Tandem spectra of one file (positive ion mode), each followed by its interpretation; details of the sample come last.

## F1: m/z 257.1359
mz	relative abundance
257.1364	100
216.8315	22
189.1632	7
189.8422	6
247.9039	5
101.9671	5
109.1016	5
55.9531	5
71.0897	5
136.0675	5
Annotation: No confident match or formula. tR 23.6 min.

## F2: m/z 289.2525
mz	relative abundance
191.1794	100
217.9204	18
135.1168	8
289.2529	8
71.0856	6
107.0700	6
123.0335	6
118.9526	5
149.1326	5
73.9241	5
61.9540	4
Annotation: Ion formula C20H33O+; adduct and structure open. Confidence 1.00. tR 23.8 min.
Assigned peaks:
- 289.2529 precursor
- 191.1794 C14H23+ loss of C6H10O
- 149.1326 C11H17+ loss of C9H16O
- 135.1168 C10H15+ loss of C10H18O
- 71.0856 C5H11+

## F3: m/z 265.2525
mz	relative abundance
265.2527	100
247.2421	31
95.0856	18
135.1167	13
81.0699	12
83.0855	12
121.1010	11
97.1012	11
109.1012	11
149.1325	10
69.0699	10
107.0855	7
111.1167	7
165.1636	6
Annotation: [M+H-H2O]+ of FA 18:1, C18H34O2; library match, given at the level the spectrum supports. Double-bond position and branching are not determined. tR 24.5 min.
Assigned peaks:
- 265.2527 precursor
- 247.2421 C18H31+ loss of H2O
- 165.1636 C12H21+ loss of C6H12O
- 149.1325 C11H17+ loss of C7H16O
- 135.1167 C10H15+ loss of C8H18O
- 121.1010 C9H13+ loss of C9H20O
- 111.1167 C8H15+ loss of C10H18O
- 109.1012 C8H13+ loss of C10H20O
- 107.0855 C8H11+ loss of C10H22O
- 97.1012 C7H13+ loss of C11H20O
- 95.0856 C7H11+ loss of C11H22O
- 83.0855 C6H11+ loss of C12H22O
- 81.0699 C6H9+ loss of C12H24O
- 69.0699 C5H9+ loss of C13H24O

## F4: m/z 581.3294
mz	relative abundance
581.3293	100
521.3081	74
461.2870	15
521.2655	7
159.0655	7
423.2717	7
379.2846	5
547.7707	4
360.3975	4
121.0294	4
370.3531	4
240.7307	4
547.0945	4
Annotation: Ion C29H50NaO10+, likely [M+Na]+ of C29H50O10; structure open. Confidence 0.97. tR 25.0 min.
Assigned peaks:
- 581.3293 precursor
- 521.3081 C27H46NaO8+ loss of C2H4O2
- 461.2870 C25H42NaO6+ loss of C4H8O4
- 423.2717 C22H40NaO6+ loss of C7H10O4
- 379.2846 C23H39O4+
- 159.0655 C7H11O4+
- 121.0294 C7H5O2+

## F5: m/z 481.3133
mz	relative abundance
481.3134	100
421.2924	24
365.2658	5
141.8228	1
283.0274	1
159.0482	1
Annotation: Ion C25H46NaO7+, likely [M+Na]+ of C25H46O7; structure open. This ion alone may not settle the call. Confidence 0.93. tR 25.4 min.
Assigned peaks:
- 481.3134 precursor
- 421.2924 C23H42NaO5+ loss of C2H4O2
- 365.2658 C20H38NaO4+ loss of C5H8O3

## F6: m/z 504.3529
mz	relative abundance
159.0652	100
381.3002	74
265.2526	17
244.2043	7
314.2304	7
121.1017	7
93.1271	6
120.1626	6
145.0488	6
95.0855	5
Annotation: Ion C26H50NO8+, likely [M+NH4]+ of C26H46O8; structure open. Confidence 0.91. tR 25.6 min.
Assigned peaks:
- 381.3002 C23H41O4+ loss of C3H9NO4
- 265.2526 C18H33O+
- 159.0652 C7H11O4+
- 145.0488 C6H9O4+
- 121.1017 C9H13+
- 95.0855 C7H11+

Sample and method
Source given for the study: environmental samples
Material: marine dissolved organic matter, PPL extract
Extract: PPL solid-phase extraction
Method: laboratory 24
Study: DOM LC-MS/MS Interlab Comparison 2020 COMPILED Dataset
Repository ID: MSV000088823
